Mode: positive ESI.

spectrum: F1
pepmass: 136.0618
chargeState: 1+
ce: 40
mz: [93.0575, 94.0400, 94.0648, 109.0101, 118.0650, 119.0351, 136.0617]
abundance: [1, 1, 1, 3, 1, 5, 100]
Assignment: The ion is C5H6N5+. Retention 21.4 min.
Fragment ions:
- 94.0400 C4H4N3+ loss of CH2N2
- 119.0351 C5H3N4+ loss of NH3
- 136.0617 precursor

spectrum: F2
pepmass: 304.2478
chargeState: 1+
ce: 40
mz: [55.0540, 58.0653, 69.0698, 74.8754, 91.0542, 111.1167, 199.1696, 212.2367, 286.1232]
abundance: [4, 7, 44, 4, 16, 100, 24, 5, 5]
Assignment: The ion is C16H34NO4+. Class: Carboxylic acids and derivatives. Retention 21.4 min.
Fragment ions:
- 69.0698 C5H9+
- 91.0542 C7H7+
- 111.1167 C8H15+
- 199.1696 C12H23O2+
- 212.2367 C14H30N+ loss of C2H4O4

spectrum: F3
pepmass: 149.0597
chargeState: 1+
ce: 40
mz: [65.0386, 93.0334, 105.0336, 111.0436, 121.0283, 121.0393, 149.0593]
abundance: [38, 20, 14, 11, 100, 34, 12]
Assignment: The ion is C9H9O2+. Retention 21.4 min.
Fragment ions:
- 65.0386 C5H5+ loss of C4H4O2
- 93.0334 C6H5O+ loss of C3H4O
- 105.0336 C7H5O+ loss of C2H4O
- 111.0436 C6H7O2+ loss of C3H2
- 121.0283 C7H5O2+ loss of C2H4
- 149.0593 precursor
Possible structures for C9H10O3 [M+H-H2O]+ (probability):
- Ethyl salicylate, CCOC(=O)c1ccccc1O, p=0.20
- 2-Ethoxybenzoic acid, CCOc1ccccc1C(=O)O, p=0.03
- none of these, p=0.77

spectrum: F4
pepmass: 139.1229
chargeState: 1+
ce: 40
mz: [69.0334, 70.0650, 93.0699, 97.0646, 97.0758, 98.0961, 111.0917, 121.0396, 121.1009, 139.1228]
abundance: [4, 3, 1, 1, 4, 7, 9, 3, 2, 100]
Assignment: The ion is C8H15N2+. Retention 21.4 min.
Fragment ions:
- 70.0650 C4H8N+ loss of C4H7N
- 93.0699 C7H9+ loss of CH6N2
- 97.0758 C5H9N2+ loss of C3H6
- 98.0961 C6H12N+ loss of C2H3N
- 111.0917 C6H11N2+ loss of C2H4
- 139.1228 precursor

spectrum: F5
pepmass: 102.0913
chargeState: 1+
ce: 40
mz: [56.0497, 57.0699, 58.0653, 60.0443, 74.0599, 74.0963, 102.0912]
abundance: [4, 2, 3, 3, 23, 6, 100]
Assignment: The ion is C5H12NO+. Class: Carboxylic acids and derivatives. Retention 21.4 min.
Fragment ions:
- 56.0497 C3H6N+ loss of C2H6O
- 57.0699 C4H9+ loss of CH3NO
- 58.0653 C3H8N+ loss of C2H4O
- 60.0443 C2H6NO+ loss of C3H6
- 74.0599 C3H8NO+ loss of C2H4
- 74.0963 C4H12N+ loss of CO
- 102.0912 precursor

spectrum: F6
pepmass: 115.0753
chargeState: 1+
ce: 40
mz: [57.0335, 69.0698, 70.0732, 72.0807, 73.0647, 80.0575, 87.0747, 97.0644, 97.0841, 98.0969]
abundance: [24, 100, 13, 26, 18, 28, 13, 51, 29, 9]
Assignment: Likely formula C6H10O2 ([M+H]+, ion C6H11O2+). Retention 21.4 min.
Fragment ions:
- 57.0335 C3H5O+ loss of C3H6O
- 69.0698 C5H9+ loss of CH2O2
- 73.0647 C4H9O+ loss of C2H2O
- 97.0644 C6H9O+ loss of H2O
Possible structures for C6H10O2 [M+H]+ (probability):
- Caprolactone, O=C1CCCCCO1, p=0.26
- Hexane-2,5-dione, CC(=O)CCC(C)=O, p=0.04
- Gamma-Caprolactone, CCC1CCC(=O)O1, p=0.04
- 3,4-hexanedione, CCC(=O)C(=O)CC, p=0.04
- none of these, p=0.62

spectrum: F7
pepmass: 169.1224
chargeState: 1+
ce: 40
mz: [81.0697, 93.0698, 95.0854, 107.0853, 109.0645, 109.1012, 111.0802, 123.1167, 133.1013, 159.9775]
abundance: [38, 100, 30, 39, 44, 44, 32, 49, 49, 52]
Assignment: Likely formula C10H16O2 ([M+H]+, ion C10H17O2+). Retention 21.4 min.
Fragment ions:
- 81.0697 C6H9+ loss of C4H8O2
- 93.0698 C7H9+ loss of C3H8O2
- 95.0854 C7H11+ loss of C3H6O2
- 107.0853 C8H11+ loss of C2H6O2
- 109.0645 C7H9O+ loss of C3H8O
- 109.1012 C8H13+ loss of C2H4O2
- 111.0802 C7H11O+ loss of C3H6O
- 123.1167 C9H15+ loss of CH2O2
- 133.1013 C10H13+ loss of 2 H2O

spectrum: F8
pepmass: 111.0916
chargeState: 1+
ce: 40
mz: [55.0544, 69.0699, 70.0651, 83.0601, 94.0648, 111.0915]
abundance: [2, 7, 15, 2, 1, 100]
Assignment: The ion is C6H11N2+. Retention 21.4 min.
Fragment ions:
- 55.0544 C4H7+ loss of C2H4N2
- 69.0699 C5H9+ loss of CH2N2
- 70.0651 C4H8N+ loss of C2H3N
- 83.0601 C4H7N2+ loss of C2H4
- 94.0648 C6H8N+ loss of NH3
- 111.0915 precursor

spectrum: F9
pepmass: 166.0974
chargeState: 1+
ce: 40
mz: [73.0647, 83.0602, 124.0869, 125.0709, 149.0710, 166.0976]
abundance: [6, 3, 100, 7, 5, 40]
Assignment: The ion is C8H12N3O+. Retention 21.4 min.
Fragment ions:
- 73.0647 C4H9O+ loss of C4H3N3
- 124.0869 C6H10N3+ loss of C2H2O
- 125.0709 C6H9N2O+ loss of C2H3N
- 149.0710 C8H9N2O+ loss of NH3
- 166.0976 precursor

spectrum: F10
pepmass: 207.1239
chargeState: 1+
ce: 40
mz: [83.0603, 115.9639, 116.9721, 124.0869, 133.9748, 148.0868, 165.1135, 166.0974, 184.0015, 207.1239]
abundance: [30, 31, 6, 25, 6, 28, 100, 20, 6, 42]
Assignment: The ion is C10H15N4O+. Retention 21.4 min.
Fragment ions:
- 83.0603 C4H7N2+
- 124.0869 C6H10N3+ loss of C4H5NO
- 148.0868 C8H10N3+ loss of C2H5NO
- 165.1135 C8H13N4+ loss of C2H2O
- 166.0974 C8H12N3O+ loss of C2H3N
- 207.1239 precursor

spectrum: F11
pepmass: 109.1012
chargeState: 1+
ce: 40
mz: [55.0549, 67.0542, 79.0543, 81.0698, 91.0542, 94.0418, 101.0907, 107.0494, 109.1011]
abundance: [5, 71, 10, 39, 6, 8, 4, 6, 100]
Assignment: The ion is C8H13+. Retention 21.4 min.
Fragment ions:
- 55.0549 C4H7+ loss of C4H6
- 67.0542 C5H7+ loss of C3H6
- 79.0543 C6H7+ loss of C2H6
- 81.0698 C6H9+ loss of C2H4
- 109.1011 precursor

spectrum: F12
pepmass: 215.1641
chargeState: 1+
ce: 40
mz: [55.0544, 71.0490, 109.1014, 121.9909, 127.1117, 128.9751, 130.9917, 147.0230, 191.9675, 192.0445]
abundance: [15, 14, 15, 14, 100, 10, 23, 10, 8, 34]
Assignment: Likely formula C12H22O3 ([M+H]+, ion C12H23O3+). Retention 21.4 min.
Fragment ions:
- 55.0544 C4H7+
- 71.0490 C4H7O+
- 109.1014 C8H13+
- 127.1117 C8H15O+ loss of C4H8O2

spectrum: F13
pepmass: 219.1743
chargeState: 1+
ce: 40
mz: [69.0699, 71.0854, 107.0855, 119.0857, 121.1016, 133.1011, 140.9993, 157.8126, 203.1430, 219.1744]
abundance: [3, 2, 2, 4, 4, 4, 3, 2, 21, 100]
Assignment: The ion is C15H23O+. Retention 21.4 min.
Fragment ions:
- 69.0699 C5H9+
- 71.0854 C5H11+
- 107.0855 C8H11+
- 119.0857 C9H11+
- 121.1016 C9H13+ loss of C6H10O
- 133.1011 C10H13+ loss of C5H10O
- 203.1430 C14H19O+ loss of CH4
- 219.1744 precursor

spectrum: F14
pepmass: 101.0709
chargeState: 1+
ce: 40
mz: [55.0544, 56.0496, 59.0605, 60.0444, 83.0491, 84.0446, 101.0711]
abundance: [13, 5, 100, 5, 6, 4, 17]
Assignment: Likely formula C4H8N2O ([M+H]+, ion C4H9N2O+). Class: Carboxylic acids and derivatives. Retention 21.5 min.
Fragment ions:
- 56.0496 C3H6N+ loss of CH3NO
- 59.0605 C2H7N2+ loss of C2H2O
- 60.0444 C2H6NO+ loss of C2H3N
- 101.0711 precursor
Possible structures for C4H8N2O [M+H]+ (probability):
- N-(1-aminoethylidene)acetamide, CC(=O)N=C(C)N, p=0.10
- N-(methyliminomethyl)acetamide, CN=CNC(C)=O, p=0.05
- none of these, p=0.85

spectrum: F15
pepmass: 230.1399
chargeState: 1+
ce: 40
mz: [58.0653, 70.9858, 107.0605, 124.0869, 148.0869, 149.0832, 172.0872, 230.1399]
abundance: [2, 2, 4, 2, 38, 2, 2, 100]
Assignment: The ion is C12H16N5+. Retention 21.5 min.
Fragment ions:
- 58.0653 C3H8N+
- 107.0605 C6H7N2+
- 124.0869 C6H10N3+
- 148.0869 C8H10N3+ loss of C4H6N2
- 172.0872 C10H10N3+ loss of C2H6N2
- 230.1399 precursor

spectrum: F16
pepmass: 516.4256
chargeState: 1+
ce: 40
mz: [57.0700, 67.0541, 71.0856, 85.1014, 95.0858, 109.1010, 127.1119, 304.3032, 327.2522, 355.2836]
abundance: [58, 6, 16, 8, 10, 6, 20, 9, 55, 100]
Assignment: The ion is C29H58NO6+. Class: Glycerolipids. Retention 21.5 min.
Fragment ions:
- 57.0700 C4H9+
- 67.0541 C5H7+
- 71.0856 C5H11+
- 85.1014 C6H13+
- 95.0858 C7H11+
- 109.1010 C8H13+
- 127.1119 C8H15O+
- 327.2522 C19H35O4+
- 355.2836 C21H39O4+

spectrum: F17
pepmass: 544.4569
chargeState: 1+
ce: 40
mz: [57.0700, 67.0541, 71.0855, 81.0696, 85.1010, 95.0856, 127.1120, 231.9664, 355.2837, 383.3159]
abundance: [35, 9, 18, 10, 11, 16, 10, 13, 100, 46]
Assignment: Likely formula C31H58O6 ([M+NH4]+, ion C31H62NO6+). Class: Glycerolipids. Retention 21.5 min.
Fragment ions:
- 57.0700 C4H9+
- 67.0541 C5H7+
- 71.0855 C5H11+
- 81.0696 C6H9+
- 85.1010 C6H13+
- 95.0856 C7H11+
- 127.1120 C8H15O+
- 355.2837 C21H39O4+
- 383.3159 C23H43O4+

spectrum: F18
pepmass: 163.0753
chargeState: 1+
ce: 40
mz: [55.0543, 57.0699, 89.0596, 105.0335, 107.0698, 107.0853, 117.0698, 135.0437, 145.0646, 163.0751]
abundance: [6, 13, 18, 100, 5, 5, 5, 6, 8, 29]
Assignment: The ion is C10H11O2+. Retention 21.5 min.
Fragment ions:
- 55.0543 C4H7+
- 105.0335 C7H5O+ loss of C3H6O
- 107.0853 C8H11+ loss of C2O2
- 117.0698 C9H9+ loss of CH2O2
- 135.0437 C8H7O2+ loss of C2H4
- 145.0646 C10H9O+ loss of H2O
- 163.0751 precursor
Possible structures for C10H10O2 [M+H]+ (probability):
- Benzoylacetone, CC(=O)CC(=O)c1ccccc1, p=0.28
- Allyl benzoate, C=CCOC(=O)c1ccccc1, p=0.10
- none of these, p=0.62

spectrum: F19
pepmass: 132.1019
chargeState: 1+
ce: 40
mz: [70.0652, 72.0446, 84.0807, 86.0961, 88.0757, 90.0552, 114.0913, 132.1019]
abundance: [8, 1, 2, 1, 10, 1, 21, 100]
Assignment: Tentative: 4-(2-Hydroxyethyl)morpholine (C6H13NO2, [M+H]+), OCCN1CCOCC1, or a close isomer. Retention 21.5 min.
Fragment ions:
- 70.0652 C4H8N+ loss of C2H6O2
- 84.0807 C5H10N+ loss of CH4O2
- 86.0961 C5H12N+ loss of CH2O2
- 88.0757 C4H10NO+ loss of C2H4O
- 114.0913 C6H12NO+ loss of H2O
- 132.1019 precursor

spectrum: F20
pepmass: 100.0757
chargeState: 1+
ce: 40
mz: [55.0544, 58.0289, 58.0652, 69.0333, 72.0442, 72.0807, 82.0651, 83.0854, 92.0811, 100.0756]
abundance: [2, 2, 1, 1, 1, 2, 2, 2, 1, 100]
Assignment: The ion is C5H10NO+. Retention 21.5 min.
Fragment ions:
- 55.0544 C4H7+ loss of CH3NO
- 58.0289 C2H4NO+ loss of C3H6
- 58.0652 C3H8N+ loss of C2H2O
- 69.0333 C4H5O+ loss of CH5N
- 72.0442 C3H6NO+ loss of C2H4
- 72.0807 C4H10N+ loss of CO
- 82.0651 C5H8N+ loss of H2O
- 100.0756 precursor

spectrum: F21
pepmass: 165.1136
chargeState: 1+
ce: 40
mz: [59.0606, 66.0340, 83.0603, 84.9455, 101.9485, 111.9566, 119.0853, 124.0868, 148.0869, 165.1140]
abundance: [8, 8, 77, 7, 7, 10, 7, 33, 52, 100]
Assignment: The ion is C8H13N4+. Retention 21.5 min.
Fragment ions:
- 59.0606 C2H7N2+
- 66.0340 C4H4N+ loss of C4H9N3
- 83.0603 C4H7N2+ loss of C4H6N2
- 124.0868 C6H10N3+ loss of C2H3N
- 148.0869 C8H10N3+ loss of NH3
- 165.1140 precursor

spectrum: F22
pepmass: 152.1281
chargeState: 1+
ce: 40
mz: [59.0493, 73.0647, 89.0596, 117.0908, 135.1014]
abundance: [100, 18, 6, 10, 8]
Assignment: Likely formula C6H14O3 ([M+NH4]+, ion C6H18NO3+). Class: Organooxygen compounds. Retention 21.5 min.
Fragment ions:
- 59.0493 C3H7O+ loss of C3H11NO2
- 73.0647 C4H9O+ loss of C2H9NO2
- 89.0596 C4H9O2+ loss of C2H9NO
- 117.0908 C6H13O2+ loss of H2O + NH3
- 135.1014 C6H15O3+ loss of NH3

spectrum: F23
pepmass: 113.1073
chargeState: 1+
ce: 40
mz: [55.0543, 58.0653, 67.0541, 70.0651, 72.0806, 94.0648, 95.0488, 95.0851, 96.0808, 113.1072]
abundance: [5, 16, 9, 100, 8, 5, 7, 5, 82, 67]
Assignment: The ion is C6H13N2+. Retention 21.5 min.
Fragment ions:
- 55.0543 C4H7+ loss of C2H6N2
- 58.0653 C3H8N+ loss of C3H5N
- 67.0541 C5H7+ loss of CH6N2
- 70.0651 C4H8N+ loss of C2H5N
- 72.0806 C4H10N+ loss of C2H3N
- 96.0808 C6H10N+ loss of NH3
- 113.1072 precursor

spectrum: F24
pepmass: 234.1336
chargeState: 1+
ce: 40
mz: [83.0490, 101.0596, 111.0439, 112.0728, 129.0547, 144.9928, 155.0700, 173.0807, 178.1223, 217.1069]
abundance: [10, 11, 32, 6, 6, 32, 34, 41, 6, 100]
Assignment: The ion is C10H20NO5+. Retention 21.5 min.
Fragment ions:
- 83.0490 C5H7O+
- 101.0596 C5H9O2+
- 111.0439 C6H7O2+
- 129.0547 C6H9O3+
- 155.0700 C8H11O3+ loss of C2H9NO2
- 173.0807 C8H13O4+ loss of C2H7NO
- 217.1069 C10H17O5+ loss of NH3

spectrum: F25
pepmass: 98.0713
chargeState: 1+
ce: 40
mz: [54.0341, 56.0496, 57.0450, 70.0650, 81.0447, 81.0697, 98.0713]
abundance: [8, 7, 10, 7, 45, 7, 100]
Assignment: Likely formula C4H7N3 ([M+H]+, ion C4H8N3+). Retention 21.5 min.
Fragment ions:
- 54.0341 C3H4N+ loss of CH4N2
- 56.0496 C3H6N+ loss of CH2N2
- 57.0450 C2H5N2+ loss of C2H3N
- 81.0447 C4H5N2+ loss of NH3
- 98.0713 precursor

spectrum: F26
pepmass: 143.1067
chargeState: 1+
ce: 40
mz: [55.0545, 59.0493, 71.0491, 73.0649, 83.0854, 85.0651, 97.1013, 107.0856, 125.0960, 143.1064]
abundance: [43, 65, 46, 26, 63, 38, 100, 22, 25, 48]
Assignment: Likely formula C8H14O2 ([M+H]+, ion C8H15O2+). Retention 21.5 min.
Fragment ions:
- 55.0545 C4H7+ loss of C4H8O2
- 59.0493 C3H7O+ loss of C5H8O
- 71.0491 C4H7O+ loss of C4H8O
- 73.0649 C4H9O+ loss of C4H6O
- 83.0854 C6H11+ loss of C2H4O2
- 85.0651 C5H9O+ loss of C3H6O
- 97.1013 C7H13+ loss of CH2O2
- 107.0856 C8H11+ loss of 2 H2O
- 125.0960 C8H13O+ loss of H2O
- 143.1064 precursor

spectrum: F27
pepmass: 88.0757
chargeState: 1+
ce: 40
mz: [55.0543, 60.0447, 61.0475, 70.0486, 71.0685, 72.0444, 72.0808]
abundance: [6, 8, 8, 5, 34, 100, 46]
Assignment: The ion is C4H10NO+. May be an in-source fragment. Retention 21.5 min.
Fragment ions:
- 60.0447 C2H6NO+ loss of C2H4
- 72.0444 C3H6NO+ loss of CH4

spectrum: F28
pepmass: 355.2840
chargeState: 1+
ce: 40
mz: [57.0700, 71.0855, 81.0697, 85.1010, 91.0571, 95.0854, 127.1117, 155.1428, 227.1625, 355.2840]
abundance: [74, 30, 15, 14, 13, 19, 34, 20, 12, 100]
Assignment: The ion is C21H39O4+. May be an in-source fragment. Retention 21.5 min.
Fragment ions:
- 57.0700 C4H9+
- 71.0855 C5H11+
- 81.0697 C6H9+
- 85.1010 C6H13+
- 95.0854 C7H11+
- 127.1117 C8H15O+
- 155.1428 C10H19O+
- 355.2840 precursor

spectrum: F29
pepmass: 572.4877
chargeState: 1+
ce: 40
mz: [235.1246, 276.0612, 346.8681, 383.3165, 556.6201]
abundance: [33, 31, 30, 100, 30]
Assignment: Lipid: TG 30:0 (C33H62O6, [M+NH4]+). Retention 21.5 min.

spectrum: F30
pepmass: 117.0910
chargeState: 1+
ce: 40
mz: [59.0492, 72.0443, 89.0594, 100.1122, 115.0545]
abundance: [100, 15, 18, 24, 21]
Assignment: The ion is C6H13O2+. Retention 21.5 min.
Fragment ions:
- 59.0492 C3H7O+ loss of C3H6O
- 89.0594 C4H9O2+ loss of C2H4

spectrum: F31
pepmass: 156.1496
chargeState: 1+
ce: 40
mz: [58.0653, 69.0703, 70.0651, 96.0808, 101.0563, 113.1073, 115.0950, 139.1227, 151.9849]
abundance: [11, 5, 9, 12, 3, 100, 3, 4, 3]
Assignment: Likely formula C8H17N3 ([M+H]+, ion C8H18N3+). Retention 21.5 min.
Fragment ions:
- 58.0653 C3H8N+ loss of C5H10N2
- 69.0703 C5H9+ loss of C3H9N3
- 70.0651 C4H8N+ loss of C4H10N2
- 96.0808 C6H10N+ loss of C2H8N2
- 113.1073 C6H13N2+ loss of C2H5N
- 139.1227 C8H15N2+ loss of NH3
Possible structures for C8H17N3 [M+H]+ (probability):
- 1-[2-(aziridin-1-yl)ethyl]piperazine, C1CN(CCN2CC2)CCN1, p=0.10
- none of these, p=0.90

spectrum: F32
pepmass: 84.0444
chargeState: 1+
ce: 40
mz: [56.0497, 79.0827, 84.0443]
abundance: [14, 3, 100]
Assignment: The ion is C4H6NO+. May be an in-source fragment. Retention 21.5 min.
Fragment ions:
- 56.0497 C3H6N+ loss of CO
- 84.0443 precursor

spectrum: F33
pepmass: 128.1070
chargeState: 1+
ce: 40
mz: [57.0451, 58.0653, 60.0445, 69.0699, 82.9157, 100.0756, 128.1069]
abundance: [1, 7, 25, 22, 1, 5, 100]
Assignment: The ion is C7H14NO+. Retention 21.5 min.
Fragment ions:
- 58.0653 C3H8N+ loss of C4H6O
- 60.0445 C2H6NO+ loss of C5H8
- 69.0699 C5H9+ loss of C2H5NO
- 100.0756 C5H10NO+ loss of C2H4
- 128.1069 precursor

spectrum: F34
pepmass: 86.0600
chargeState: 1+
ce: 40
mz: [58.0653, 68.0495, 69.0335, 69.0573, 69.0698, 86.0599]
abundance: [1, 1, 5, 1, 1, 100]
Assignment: The ion is C4H8NO+. May be an in-source fragment. Retention 21.5 min.
Fragment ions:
- 58.0653 C3H8N+ loss of CO
- 68.0495 C4H6N+ loss of H2O
- 69.0335 C4H5O+ loss of NH3
- 86.0599 precursor

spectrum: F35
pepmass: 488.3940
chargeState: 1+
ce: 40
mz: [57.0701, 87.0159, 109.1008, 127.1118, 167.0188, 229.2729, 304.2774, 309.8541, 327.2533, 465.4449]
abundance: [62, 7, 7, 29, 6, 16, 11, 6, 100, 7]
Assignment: Tentative composition C27H54NO6+. Retention 21.5 min.
Fragment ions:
- 57.0701 C4H9+
- 109.1008 C8H13+
- 127.1118 C8H15O+
- 327.2533 C19H35O4+

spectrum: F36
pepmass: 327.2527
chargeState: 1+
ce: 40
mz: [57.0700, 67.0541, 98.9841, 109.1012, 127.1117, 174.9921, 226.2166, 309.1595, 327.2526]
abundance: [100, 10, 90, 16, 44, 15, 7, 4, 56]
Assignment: The ion is C19H35O4+. May be an in-source fragment. Retention 21.5 min.
Fragment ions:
- 57.0700 C4H9+
- 67.0541 C5H7+
- 109.1012 C8H13+
- 127.1117 C8H15O+
- 327.2526 precursor

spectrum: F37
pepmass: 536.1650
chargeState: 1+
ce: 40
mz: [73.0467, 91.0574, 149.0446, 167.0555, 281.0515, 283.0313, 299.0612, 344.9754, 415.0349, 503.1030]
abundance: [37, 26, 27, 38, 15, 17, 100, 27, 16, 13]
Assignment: Unknown. Retention 21.6 min.

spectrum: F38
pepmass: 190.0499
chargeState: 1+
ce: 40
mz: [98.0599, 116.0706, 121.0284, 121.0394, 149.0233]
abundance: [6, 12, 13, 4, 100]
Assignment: The ion is C10H8NO3+. Retention 21.6 min.
Fragment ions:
- 121.0284 C7H5O2+ loss of C3H3NO
- 149.0233 C8H5O3+ loss of C2H3N

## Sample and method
Mass spectrometer: Thermo Q Exactive HF-X Orbitrap
Study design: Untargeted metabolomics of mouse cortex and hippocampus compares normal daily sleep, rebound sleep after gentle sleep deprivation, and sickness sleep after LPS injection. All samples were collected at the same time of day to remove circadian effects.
Run type: pooled QC
Method: data-dependent MS/MS, positive mode
Sample metadata: chromatography: HILIC; SeQuant ZIC- pHILIC (150 x 2.1mm,5um); material: Brain
Study: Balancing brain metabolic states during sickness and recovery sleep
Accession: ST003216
